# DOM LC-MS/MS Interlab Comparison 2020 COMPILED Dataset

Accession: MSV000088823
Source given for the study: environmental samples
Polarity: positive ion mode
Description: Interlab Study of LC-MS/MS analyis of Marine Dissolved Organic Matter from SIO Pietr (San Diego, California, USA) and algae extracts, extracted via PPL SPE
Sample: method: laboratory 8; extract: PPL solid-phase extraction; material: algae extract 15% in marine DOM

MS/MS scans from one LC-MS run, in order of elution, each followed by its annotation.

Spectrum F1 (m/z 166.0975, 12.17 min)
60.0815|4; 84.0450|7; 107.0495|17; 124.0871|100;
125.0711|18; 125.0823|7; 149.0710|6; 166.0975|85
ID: Main product ions: 149.0710 C8H9N2O+, 125.0711 C6H9N2O+, 124.0871 C6H10N3+, 107.0495 C7H7O+, 84.0450 C4H6NO+. Ion C8H12N3O+, likely [M+H]+ of C8H11N3O; structure open.
Possible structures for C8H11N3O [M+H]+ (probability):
9% N-(2,5-dimethylpyrimidin-4-yl)acetamide, CC(=O)Nc1nc(C)ncc1C (in silico)
4% CC(=O)Nc1cnc(C)nc1C (in silico)
4% CC(=O)Nc1nc(C)cnc1C (in silico)
83% something else

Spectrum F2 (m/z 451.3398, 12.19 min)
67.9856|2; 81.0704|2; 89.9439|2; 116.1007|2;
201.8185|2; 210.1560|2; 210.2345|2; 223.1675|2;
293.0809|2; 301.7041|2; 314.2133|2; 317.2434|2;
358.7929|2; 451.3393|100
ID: Unknown.

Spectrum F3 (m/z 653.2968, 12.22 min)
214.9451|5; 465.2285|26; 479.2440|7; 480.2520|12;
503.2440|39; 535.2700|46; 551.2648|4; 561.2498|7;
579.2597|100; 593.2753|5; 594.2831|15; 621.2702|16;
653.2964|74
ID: Fragments: 621.2702 C36H37N4O6+, 579.2597 C34H35N4O5+. Ion C37H41N4O7+, likely [M+H]+ of C37H40N4O7; structure open. Likely class: Tetrapyrroles and derivatives.
Possible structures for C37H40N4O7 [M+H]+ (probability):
30% C=Cc1c(C)c2cc3nc(c4c5nc(cc6[nH]c(cc1[nH]2)c(C)c6CC)C(C)=C5C(=O)OC4(OC)C(=O)OC)C(CCC(=O)OC)C3C
24% C=Cc1c2[nH]c(c1C)C=C1N=C(C(=C(O)C(=O)OC)C3=NC(=CC4=NC(=C2)C(C)=C4CC)C(C)=C3C(=O)OC)C(CCC(=O)OC)C1C
3% CCC1=C(C=O)c2cc3[nH]c(cc4nc(c5c6[nH]c(cc1n2)c(C)c6C(=O)C5(OC)C(=O)OC)C(CCC(=O)OC)C4C)c(C)c3CC (in silico)
43% something else

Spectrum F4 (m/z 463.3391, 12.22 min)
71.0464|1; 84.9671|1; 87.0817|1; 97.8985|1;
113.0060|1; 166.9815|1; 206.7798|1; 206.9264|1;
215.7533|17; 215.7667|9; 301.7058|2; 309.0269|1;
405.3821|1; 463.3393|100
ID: No confident match or formula.

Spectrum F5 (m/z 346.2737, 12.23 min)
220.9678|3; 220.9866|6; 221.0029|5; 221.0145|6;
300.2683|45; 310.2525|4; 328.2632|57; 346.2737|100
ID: The ion is C22H36NO2+.

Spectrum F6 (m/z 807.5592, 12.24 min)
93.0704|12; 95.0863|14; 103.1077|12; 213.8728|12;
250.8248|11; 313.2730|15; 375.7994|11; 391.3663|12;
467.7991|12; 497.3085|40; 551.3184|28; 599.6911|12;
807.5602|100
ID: No annotation.

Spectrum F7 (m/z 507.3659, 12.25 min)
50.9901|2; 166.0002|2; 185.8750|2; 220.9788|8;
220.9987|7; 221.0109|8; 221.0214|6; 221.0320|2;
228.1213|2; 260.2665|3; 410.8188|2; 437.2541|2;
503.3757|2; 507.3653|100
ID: Unknown.

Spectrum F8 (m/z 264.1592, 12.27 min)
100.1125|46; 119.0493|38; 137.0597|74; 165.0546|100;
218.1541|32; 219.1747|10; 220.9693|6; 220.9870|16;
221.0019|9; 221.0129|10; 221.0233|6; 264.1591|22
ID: Peaks explained: 165.0546 C9H9O3+, 137.0597 C8H9O2+, 100.1125 C6H14N+. Ion C15H22NO3+, likely [M+H]+ of C15H21NO3; structure open. Likely class: Carboxylic acids and derivatives.
Possible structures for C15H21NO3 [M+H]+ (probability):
21% 2-(cyclohexylamino)-2-(4-hydroxyphenyl)propanoic acid, CC(NC1CCCCC1)(C(=O)O)c1ccc(O)cc1
79% something else

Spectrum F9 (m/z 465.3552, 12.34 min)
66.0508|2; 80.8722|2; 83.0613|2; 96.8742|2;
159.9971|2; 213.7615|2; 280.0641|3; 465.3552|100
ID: Unassigned.

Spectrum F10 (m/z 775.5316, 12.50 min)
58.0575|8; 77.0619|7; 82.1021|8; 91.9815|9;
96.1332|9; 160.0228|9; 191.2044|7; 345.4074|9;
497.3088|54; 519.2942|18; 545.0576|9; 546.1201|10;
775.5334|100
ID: Not annotated.

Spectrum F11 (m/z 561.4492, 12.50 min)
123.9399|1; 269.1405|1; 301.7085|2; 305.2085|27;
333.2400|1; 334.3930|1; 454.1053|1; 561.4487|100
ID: No confident match or formula.

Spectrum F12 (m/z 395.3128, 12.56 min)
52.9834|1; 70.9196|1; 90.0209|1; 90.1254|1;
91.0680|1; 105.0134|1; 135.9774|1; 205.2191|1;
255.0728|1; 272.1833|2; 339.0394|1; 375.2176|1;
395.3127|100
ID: Unknown.

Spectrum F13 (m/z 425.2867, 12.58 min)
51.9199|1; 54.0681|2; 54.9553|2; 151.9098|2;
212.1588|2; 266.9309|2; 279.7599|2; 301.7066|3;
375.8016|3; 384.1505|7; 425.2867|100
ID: Unassigned.

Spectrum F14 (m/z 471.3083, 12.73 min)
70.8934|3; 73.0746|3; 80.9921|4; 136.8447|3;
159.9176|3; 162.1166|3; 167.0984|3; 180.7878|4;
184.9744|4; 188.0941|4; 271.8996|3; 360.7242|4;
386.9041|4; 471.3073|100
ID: Not annotated.

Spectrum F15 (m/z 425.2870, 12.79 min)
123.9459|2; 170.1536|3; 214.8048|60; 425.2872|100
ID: Unknown.

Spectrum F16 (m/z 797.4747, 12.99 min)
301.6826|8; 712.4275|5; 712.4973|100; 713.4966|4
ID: Unknown.

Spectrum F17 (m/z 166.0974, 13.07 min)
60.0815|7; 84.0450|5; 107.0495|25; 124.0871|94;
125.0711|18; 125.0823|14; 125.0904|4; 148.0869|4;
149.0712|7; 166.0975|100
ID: Ion C8H12N3O+, likely [M+H]+ of C8H11N3O; structure open.
Possible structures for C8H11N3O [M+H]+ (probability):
9% N-(2,5-dimethylpyrimidin-4-yl)acetamide, CC(=O)Nc1nc(C)ncc1C (in silico)
4% CC(=O)Nc1cnc(C)nc1C (in silico)
4% CC(=O)Nc1nc(C)cnc1C (in silico)
83% something else

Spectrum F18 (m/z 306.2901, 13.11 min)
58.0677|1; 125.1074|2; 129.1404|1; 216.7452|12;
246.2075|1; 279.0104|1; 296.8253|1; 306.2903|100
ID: Unknown.

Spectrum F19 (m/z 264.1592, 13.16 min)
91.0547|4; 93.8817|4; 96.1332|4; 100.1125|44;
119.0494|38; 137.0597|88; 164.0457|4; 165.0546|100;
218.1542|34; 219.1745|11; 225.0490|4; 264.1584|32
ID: Main product ions: 165.0546 C9H9O3+, 137.0597 C8H9O2+, 119.0494 C8H7O+, 100.1125 C6H14N+. Ion C15H22NO3+, likely [M+H]+ of C15H21NO3; structure open. Likely class: Carboxylic acids and derivatives.
Possible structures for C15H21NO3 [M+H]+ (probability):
21% 2-(cyclohexylamino)-2-(4-hydroxyphenyl)propanoic acid, CC(NC1CCCCC1)(C(=O)O)c1ccc(O)cc1
79% something else

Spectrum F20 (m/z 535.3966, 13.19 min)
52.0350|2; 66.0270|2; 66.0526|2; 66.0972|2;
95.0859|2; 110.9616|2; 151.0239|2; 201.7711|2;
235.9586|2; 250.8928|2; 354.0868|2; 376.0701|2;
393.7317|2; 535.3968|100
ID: No confident match or formula.

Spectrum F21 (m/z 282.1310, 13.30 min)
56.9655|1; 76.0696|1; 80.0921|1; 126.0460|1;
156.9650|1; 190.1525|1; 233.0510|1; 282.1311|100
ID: Unknown.

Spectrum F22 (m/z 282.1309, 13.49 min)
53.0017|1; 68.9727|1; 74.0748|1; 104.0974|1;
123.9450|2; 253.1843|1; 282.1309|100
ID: Unknown.

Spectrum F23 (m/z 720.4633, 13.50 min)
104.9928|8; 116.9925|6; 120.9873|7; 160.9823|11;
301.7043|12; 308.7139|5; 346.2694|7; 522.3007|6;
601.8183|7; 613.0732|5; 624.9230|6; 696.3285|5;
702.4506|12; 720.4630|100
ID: Unassigned.

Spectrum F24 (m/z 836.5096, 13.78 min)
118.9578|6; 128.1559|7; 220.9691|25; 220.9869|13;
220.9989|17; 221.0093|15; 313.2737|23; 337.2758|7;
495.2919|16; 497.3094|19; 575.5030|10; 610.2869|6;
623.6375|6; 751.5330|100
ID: No confident match or formula.

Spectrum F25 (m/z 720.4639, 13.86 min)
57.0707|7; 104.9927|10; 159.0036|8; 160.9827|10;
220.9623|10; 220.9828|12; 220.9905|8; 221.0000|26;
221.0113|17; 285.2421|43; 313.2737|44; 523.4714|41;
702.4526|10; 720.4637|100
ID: Unassigned.

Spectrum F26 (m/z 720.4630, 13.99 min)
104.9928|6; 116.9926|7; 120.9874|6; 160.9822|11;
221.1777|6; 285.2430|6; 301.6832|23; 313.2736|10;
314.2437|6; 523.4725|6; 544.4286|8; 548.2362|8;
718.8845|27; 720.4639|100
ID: Unknown.

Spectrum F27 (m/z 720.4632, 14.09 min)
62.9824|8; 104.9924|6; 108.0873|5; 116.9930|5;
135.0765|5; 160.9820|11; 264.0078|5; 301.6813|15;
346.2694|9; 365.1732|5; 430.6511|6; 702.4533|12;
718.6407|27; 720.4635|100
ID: Unknown.

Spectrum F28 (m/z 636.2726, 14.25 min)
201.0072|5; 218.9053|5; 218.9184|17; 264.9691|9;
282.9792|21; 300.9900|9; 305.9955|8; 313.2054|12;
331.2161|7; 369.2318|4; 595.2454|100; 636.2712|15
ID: Not annotated.

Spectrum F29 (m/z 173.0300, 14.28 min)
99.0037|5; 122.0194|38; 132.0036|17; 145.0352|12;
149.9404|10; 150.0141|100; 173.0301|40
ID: Not annotated.

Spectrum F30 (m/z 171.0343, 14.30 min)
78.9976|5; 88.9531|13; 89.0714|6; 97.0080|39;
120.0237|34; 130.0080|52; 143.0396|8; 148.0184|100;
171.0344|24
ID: Unknown.

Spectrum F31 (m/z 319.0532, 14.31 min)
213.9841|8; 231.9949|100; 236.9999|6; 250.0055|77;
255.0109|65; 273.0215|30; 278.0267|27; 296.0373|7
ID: Not annotated.

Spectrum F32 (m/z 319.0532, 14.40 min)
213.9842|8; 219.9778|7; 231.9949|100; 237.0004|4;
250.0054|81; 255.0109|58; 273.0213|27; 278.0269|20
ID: Not annotated.

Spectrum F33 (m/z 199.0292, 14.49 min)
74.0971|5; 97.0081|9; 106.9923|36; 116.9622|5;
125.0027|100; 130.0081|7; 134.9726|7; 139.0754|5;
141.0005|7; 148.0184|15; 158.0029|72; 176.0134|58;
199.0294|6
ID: No confident match or formula.
